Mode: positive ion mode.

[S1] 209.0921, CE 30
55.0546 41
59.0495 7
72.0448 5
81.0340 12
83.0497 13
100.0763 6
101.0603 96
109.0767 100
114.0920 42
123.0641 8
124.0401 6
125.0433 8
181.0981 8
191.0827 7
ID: C10H13N2O3+; most likely C10H12N2O3 as [M+H]+. No structure assigned.
Assigned peaks: 191.0827 = C10H11N2O2+; 181.0981 = C9H13N2O2+; 124.0401 = C6H6NO2+; 109.0767 = C6H9N2+; 101.0603 = C5H9O2+; 100.0763 = C5H10NO+; 83.0497 = C5H7O+; 81.0340 = C5H5O+; 72.0448 = C3H6NO+; 59.0495 = C3H7O+; 55.0546 = C4H7+

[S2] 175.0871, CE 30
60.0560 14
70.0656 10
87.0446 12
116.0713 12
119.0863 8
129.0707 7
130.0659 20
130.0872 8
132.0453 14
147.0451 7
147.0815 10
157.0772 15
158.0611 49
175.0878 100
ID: The ion is C10H11N2O+.
Assigned peaks: 175.0878 = C10H11N2O+ precursor; 158.0611 = C10H8NO+; 157.0772 = C10H9N2+; 132.0453 = C8H6NO+; 130.0659 = C9H8N+; 119.0863 = C9H11+; 70.0656 = C4H8N+

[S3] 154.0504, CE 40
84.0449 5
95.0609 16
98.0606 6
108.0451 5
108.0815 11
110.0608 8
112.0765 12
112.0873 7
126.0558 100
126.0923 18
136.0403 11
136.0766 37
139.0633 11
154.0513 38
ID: C7H8NO3+; most likely C7H7NO3 as [M+H]+. No structure assigned.
Assigned peaks: 154.0513 = C7H8NO3+ precursor; 136.0403 = C7H6NO2+; 126.0558 = C6H8NO2+; 110.0608 = C6H8NO+; 108.0451 = C6H6NO+; 98.0606 = C5H8NO+; 84.0449 = C4H6NO+
Ranked candidates for C7H7NO3 [M+H]+: 5-Aminosalicylic acid, Nc1ccc(O)c(C(=O)O)c1 0.21; 3-Hydroxyanthranilic acid, Nc1c(O)cccc1C(=O)O 0.05; other 0.74

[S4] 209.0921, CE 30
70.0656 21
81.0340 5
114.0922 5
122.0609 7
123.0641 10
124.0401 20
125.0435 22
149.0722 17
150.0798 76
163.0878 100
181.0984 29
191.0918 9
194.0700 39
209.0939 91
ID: The ion is C10H13N2O3+.
Assigned peaks: 209.0939 = C10H13N2O3+ precursor; 194.0700 = C9H10N2O3+•; 181.0984 = C9H13N2O2+; 163.0878 = C9H11N2O+; 150.0798 = C8H10N2O+•; 149.0722 = C8H9N2O+; 124.0401 = C6H6NO2+; 122.0609 = C7H8NO+; 81.0340 = C5H5O+; 70.0656 = C4H8N+

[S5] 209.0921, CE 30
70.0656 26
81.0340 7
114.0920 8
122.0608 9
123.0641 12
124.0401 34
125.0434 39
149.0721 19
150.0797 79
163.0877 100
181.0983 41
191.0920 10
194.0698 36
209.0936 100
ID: Best ion formula, uncertain: C10H13N2O3+.
Assigned peaks: 209.0936 = C10H13N2O3+ precursor; 194.0698 = C9H10N2O3+•; 181.0983 = C9H13N2O2+; 163.0877 = C9H11N2O+; 150.0797 = C8H10N2O+•; 149.0721 = C8H9N2O+; 124.0401 = C6H6NO2+; 122.0608 = C7H8NO+; 81.0340 = C5H5O+; 70.0656 = C4H8N+

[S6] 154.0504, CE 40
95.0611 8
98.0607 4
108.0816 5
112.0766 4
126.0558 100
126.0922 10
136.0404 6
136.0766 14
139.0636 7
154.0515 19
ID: C7H8NO3+; most likely C7H7NO3 as [M+H]+. No structure assigned.
Assigned peaks: 154.0515 = C7H8NO3+ precursor; 136.0404 = C7H6NO2+; 126.0558 = C6H8NO2+; 98.0607 = C5H8NO+
Ranked candidates for C7H7NO3 [M+H]+: 5-Aminosalicylic acid, Nc1ccc(O)c(C(=O)O)c1 0.21; 3-Hydroxyanthranilic acid, Nc1c(O)cccc1C(=O)O 0.05; other 0.74

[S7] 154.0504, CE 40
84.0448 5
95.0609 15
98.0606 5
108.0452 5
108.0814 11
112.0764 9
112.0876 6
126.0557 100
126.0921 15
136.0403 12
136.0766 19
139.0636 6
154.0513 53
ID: C7H8NO3+; most likely C7H7NO3 as [M+H]+. No structure assigned.
Assigned peaks: 154.0513 = C7H8NO3+ precursor; 136.0403 = C7H6NO2+; 126.0557 = C6H8NO2+; 108.0452 = C6H6NO+; 98.0606 = C5H8NO+; 84.0448 = C4H6NO+
Ranked candidates for C7H7NO3 [M+H]+: 5-Aminosalicylic acid, Nc1ccc(O)c(C(=O)O)c1 0.21; 3-Hydroxyanthranilic acid, Nc1c(O)cccc1C(=O)O 0.05; other 0.74

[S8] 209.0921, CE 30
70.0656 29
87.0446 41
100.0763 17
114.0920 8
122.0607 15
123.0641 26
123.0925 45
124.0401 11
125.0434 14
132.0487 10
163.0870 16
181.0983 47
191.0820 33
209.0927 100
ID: The ion is C10H13N2O3+.
Assigned peaks: 209.0927 = C10H13N2O3+ precursor; 191.0820 = C10H11N2O2+; 181.0983 = C9H13N2O2+; 163.0870 = C9H11N2O+; 124.0401 = C6H6NO2+; 123.0925 = C7H11N2+; 122.0607 = C7H8NO+; 100.0763 = C5H10NO+; 87.0446 = C4H7O2+; 70.0656 = C4H8N+

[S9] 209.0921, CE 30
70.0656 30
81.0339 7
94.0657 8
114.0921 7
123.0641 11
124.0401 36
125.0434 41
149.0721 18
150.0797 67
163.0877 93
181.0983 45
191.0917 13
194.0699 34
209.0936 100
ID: Best ion formula, uncertain: C10H13N2O3+.
Assigned peaks: 209.0936 = C10H13N2O3+ precursor; 194.0699 = C9H10N2O3+•; 181.0983 = C9H13N2O2+; 163.0877 = C9H11N2O+; 150.0797 = C8H10N2O+•; 149.0721 = C8H9N2O+; 124.0401 = C6H6NO2+; 94.0657 = C6H8N+; 81.0339 = C5H5O+; 70.0656 = C4H8N+

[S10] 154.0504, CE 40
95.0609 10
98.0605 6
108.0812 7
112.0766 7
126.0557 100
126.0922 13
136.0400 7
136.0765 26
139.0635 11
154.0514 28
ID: C7H8NO3+; most likely C7H7NO3 as [M+H]+. No structure assigned.
Assigned peaks: 154.0514 = C7H8NO3+ precursor; 136.0400 = C7H6NO2+; 126.0557 = C6H8NO2+; 98.0605 = C5H8NO+
Ranked candidates for C7H7NO3 [M+H]+: 5-Aminosalicylic acid, Nc1ccc(O)c(C(=O)O)c1 0.21; 3-Hydroxyanthranilic acid, Nc1c(O)cccc1C(=O)O 0.05; other 0.74

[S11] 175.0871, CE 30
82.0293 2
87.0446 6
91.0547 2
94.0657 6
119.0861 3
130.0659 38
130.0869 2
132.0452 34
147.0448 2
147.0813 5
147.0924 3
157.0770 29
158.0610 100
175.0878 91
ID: The ion is C10H11N2O+.
Assigned peaks: 175.0878 = C10H11N2O+ precursor; 158.0610 = C10H8NO+; 157.0770 = C10H9N2+; 132.0452 = C8H6NO+; 130.0659 = C9H8N+; 94.0657 = C6H8N+

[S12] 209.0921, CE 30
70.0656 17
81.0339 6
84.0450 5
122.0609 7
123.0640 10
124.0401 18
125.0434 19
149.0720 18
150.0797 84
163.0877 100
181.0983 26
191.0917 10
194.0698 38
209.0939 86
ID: The ion is C10H13N2O3+.
Assigned peaks: 209.0939 = C10H13N2O3+ precursor; 194.0698 = C9H10N2O3+•; 181.0983 = C9H13N2O2+; 163.0877 = C9H11N2O+; 150.0797 = C8H10N2O+•; 149.0720 = C8H9N2O+; 124.0401 = C6H6NO2+; 122.0609 = C7H8NO+; 84.0450 = C4H6NO+; 81.0339 = C5H5O+; 70.0656 = C4H8N+

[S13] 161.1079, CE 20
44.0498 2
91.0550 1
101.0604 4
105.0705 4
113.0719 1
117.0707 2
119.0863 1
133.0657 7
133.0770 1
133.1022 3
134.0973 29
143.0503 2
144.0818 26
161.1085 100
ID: C10H13N2+; most likely C10H12N2 as [M+H]+. No structure assigned.
Assigned peaks: 161.1085 = C10H13N2+ precursor; 144.0818 = C10H10N+; 134.0973 = C9H12N+; 133.0770 = C8H9N2+; 119.0863 = C9H11+; 117.0707 = C9H9+; 105.0705 = C8H9+; 91.0550 = C7H7+; 44.0498 = C2H6N+

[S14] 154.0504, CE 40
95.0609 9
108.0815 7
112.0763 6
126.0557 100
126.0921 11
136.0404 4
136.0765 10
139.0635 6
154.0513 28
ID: C7H8NO3+; most likely C7H7NO3 as [M+H]+. No structure assigned.
Assigned peaks: 154.0513 = C7H8NO3+ precursor; 136.0404 = C7H6NO2+; 126.0557 = C6H8NO2+
Ranked candidates for C7H7NO3 [M+H]+: 5-Aminosalicylic acid, Nc1ccc(O)c(C(=O)O)c1 0.21; 3-Hydroxyanthranilic acid, Nc1c(O)cccc1C(=O)O 0.05; other 0.74

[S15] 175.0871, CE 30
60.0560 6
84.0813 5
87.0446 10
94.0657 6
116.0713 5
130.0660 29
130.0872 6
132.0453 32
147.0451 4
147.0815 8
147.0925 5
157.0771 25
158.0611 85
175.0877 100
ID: The ion is C10H11N2O+.
Assigned peaks: 175.0877 = C10H11N2O+ precursor; 158.0611 = C10H8NO+; 157.0771 = C10H9N2+; 147.0925 = C9H11N2+; 132.0453 = C8H6NO+; 130.0660 = C9H8N+; 94.0657 = C6H8N+

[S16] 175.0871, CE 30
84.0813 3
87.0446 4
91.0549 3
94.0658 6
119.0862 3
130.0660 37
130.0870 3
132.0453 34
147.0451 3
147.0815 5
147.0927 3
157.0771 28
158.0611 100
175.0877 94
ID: The ion is C10H11N2O+.
Assigned peaks: 175.0877 = C10H11N2O+ precursor; 158.0611 = C10H8NO+; 157.0771 = C10H9N2+; 132.0453 = C8H6NO+; 130.0660 = C9H8N+; 94.0658 = C6H8N+

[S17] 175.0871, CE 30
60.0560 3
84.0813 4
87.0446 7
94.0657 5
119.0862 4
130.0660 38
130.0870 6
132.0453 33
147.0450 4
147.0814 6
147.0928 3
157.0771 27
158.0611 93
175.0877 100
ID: The ion is C10H11N2O+.
Assigned peaks: 175.0877 = C10H11N2O+ precursor; 158.0611 = C10H8NO+; 157.0771 = C10H9N2+; 132.0453 = C8H6NO+; 130.0660 = C9H8N+; 94.0657 = C6H8N+

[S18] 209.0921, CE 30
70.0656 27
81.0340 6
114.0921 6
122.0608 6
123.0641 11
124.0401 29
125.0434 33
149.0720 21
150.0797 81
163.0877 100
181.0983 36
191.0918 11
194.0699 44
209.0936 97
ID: The ion is C10H13N2O3+.
Assigned peaks: 209.0936 = C10H13N2O3+ precursor; 194.0699 = C9H10N2O3+•; 181.0983 = C9H13N2O2+; 163.0877 = C9H11N2O+; 150.0797 = C8H10N2O+•; 149.0720 = C8H9N2O+; 124.0401 = C6H6NO2+; 122.0608 = C7H8NO+; 81.0340 = C5H5O+; 70.0656 = C4H8N+

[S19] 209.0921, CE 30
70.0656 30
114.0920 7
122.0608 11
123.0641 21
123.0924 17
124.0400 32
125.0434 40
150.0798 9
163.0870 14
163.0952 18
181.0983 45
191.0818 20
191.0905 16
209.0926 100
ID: The ion is C10H13N2O3+.
Assigned peaks: 209.0926 = C10H13N2O3+ precursor; 191.0818 = C10H11N2O2+; 181.0983 = C9H13N2O2+; 163.0870 = C9H11N2O+; 150.0798 = C8H10N2O+•; 124.0400 = C6H6NO2+; 123.0924 = C7H11N2+; 122.0608 = C7H8NO+; 70.0656 = C4H8N+

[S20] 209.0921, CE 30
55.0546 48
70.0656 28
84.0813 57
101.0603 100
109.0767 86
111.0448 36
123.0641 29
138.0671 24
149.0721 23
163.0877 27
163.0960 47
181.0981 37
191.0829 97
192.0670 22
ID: C10H13N2O3+; most likely C10H12N2O3 as [M+H]+. No structure assigned.
Assigned peaks: 192.0670 = C10H10NO3+; 191.0829 = C10H11N2O2+; 181.0981 = C9H13N2O2+; 163.0877 = C9H11N2O+; 149.0721 = C8H9N2O+; 111.0448 = C6H7O2+; 109.0767 = C6H9N2+; 101.0603 = C5H9O2+; 84.0813 = C5H10N+; 70.0656 = C4H8N+; 55.0546 = C4H7+

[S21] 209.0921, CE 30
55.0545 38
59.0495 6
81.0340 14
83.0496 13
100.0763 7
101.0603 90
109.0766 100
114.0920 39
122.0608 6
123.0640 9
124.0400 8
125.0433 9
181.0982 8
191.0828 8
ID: C10H13N2O3+; most likely C10H12N2O3 as [M+H]+. No structure assigned.
Assigned peaks: 191.0828 = C10H11N2O2+; 181.0982 = C9H13N2O2+; 124.0400 = C6H6NO2+; 122.0608 = C7H8NO+; 109.0766 = C6H9N2+; 101.0603 = C5H9O2+; 100.0763 = C5H10NO+; 83.0496 = C5H7O+; 81.0340 = C5H5O+; 59.0495 = C3H7O+; 55.0545 = C4H7+

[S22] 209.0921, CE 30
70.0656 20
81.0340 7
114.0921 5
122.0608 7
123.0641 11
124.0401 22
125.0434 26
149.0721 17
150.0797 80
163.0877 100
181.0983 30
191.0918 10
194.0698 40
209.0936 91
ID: The ion is C10H13N2O3+.
Assigned peaks: 209.0936 = C10H13N2O3+ precursor; 194.0698 = C9H10N2O3+•; 181.0983 = C9H13N2O2+; 163.0877 = C9H11N2O+; 150.0797 = C8H10N2O+•; 149.0721 = C8H9N2O+; 124.0401 = C6H6NO2+; 122.0608 = C7H8NO+; 81.0340 = C5H5O+; 70.0656 = C4H8N+

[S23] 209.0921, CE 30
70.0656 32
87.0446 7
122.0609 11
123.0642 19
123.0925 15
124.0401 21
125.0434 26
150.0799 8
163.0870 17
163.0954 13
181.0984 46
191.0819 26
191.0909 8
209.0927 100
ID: The ion is C10H13N2O3+.
Assigned peaks: 209.0927 = C10H13N2O3+ precursor; 191.0819 = C10H11N2O2+; 181.0984 = C9H13N2O2+; 163.0870 = C9H11N2O+; 150.0799 = C8H10N2O+•; 124.0401 = C6H6NO2+; 123.0925 = C7H11N2+; 122.0609 = C7H8NO+; 87.0446 = C4H7O2+; 70.0656 = C4H8N+

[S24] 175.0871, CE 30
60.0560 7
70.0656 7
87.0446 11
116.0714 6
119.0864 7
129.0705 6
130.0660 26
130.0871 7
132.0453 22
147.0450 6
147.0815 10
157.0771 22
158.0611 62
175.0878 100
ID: The ion is C10H11N2O+.
Assigned peaks: 175.0878 = C10H11N2O+ precursor; 158.0611 = C10H8NO+; 157.0771 = C10H9N2+; 132.0453 = C8H6NO+; 130.0660 = C9H8N+; 119.0864 = C9H11+; 70.0656 = C4H8N+

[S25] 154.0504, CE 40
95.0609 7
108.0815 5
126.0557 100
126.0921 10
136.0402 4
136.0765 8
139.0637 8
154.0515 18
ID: C7H8NO3+; most likely C7H7NO3 as [M+H]+. No structure assigned.
Assigned peaks: 154.0515 = C7H8NO3+ precursor; 136.0402 = C7H6NO2+; 126.0557 = C6H8NO2+
Ranked candidates for C7H7NO3 [M+H]+: 5-Aminosalicylic acid, Nc1ccc(O)c(C(=O)O)c1 0.21; 3-Hydroxyanthranilic acid, Nc1c(O)cccc1C(=O)O 0.05; other 0.74

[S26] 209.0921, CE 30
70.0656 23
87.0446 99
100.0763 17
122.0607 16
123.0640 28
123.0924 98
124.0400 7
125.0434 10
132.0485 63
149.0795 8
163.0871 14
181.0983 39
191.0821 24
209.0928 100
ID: The ion is C10H13N2O3+.
Assigned peaks: 209.0928 = C10H13N2O3+ precursor; 191.0821 = C10H11N2O2+; 181.0983 = C9H13N2O2+; 163.0871 = C9H11N2O+; 124.0400 = C6H6NO2+; 123.0924 = C7H11N2+; 122.0607 = C7H8NO+; 100.0763 = C5H10NO+; 87.0446 = C4H7O2+; 70.0656 = C4H8N+

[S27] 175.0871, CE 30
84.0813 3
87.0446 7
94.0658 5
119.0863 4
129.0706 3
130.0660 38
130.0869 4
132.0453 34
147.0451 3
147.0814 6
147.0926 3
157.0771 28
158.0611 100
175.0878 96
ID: The ion is C10H11N2O+.
Assigned peaks: 175.0878 = C10H11N2O+ precursor; 158.0611 = C10H8NO+; 157.0771 = C10H9N2+; 132.0453 = C8H6NO+; 130.0660 = C9H8N+; 119.0863 = C9H11+; 94.0658 = C6H8N+

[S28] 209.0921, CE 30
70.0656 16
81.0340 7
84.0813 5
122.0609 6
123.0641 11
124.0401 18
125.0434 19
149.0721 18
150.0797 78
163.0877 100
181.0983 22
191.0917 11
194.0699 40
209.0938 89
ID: The ion is C10H13N2O3+.
Assigned peaks: 209.0938 = C10H13N2O3+ precursor; 194.0699 = C9H10N2O3+•; 181.0983 = C9H13N2O2+; 163.0877 = C9H11N2O+; 150.0797 = C8H10N2O+•; 149.0721 = C8H9N2O+; 124.0401 = C6H6NO2+; 122.0609 = C7H8NO+; 84.0813 = C5H10N+; 81.0340 = C5H5O+; 70.0656 = C4H8N+

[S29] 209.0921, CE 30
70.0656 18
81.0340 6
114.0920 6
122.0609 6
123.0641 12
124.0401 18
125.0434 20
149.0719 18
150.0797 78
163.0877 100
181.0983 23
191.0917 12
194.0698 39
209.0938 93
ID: The ion is C10H13N2O3+.
Assigned peaks: 209.0938 = C10H13N2O3+ precursor; 194.0698 = C9H10N2O3+•; 181.0983 = C9H13N2O2+; 163.0877 = C9H11N2O+; 150.0797 = C8H10N2O+•; 149.0719 = C8H9N2O+; 124.0401 = C6H6NO2+; 122.0609 = C7H8NO+; 81.0340 = C5H5O+; 70.0656 = C4H8N+

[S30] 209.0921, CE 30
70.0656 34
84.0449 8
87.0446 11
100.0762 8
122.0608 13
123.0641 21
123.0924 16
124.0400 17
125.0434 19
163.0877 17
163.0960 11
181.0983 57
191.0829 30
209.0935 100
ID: The ion is C10H13N2O3+.
Assigned peaks: 209.0935 = C10H13N2O3+ precursor; 191.0829 = C10H11N2O2+; 181.0983 = C9H13N2O2+; 163.0877 = C9H11N2O+; 124.0400 = C6H6NO2+; 123.0924 = C7H11N2+; 122.0608 = C7H8NO+; 100.0762 = C5H10NO+; 87.0446 = C4H7O2+; 84.0449 = C4H6NO+; 70.0656 = C4H8N+

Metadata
Acquired on: Thermo Orbitrap Exploris 480
Sample metadata: material: feces; extract: 50% methanol, C18 solid phase extraction; clinical group: healthy control; condition: Control; sample source: Fecal sample; chromatography: Reversed phase; CORTECS UPLC T3 (50 x 2.1mm, 1.6um)
Data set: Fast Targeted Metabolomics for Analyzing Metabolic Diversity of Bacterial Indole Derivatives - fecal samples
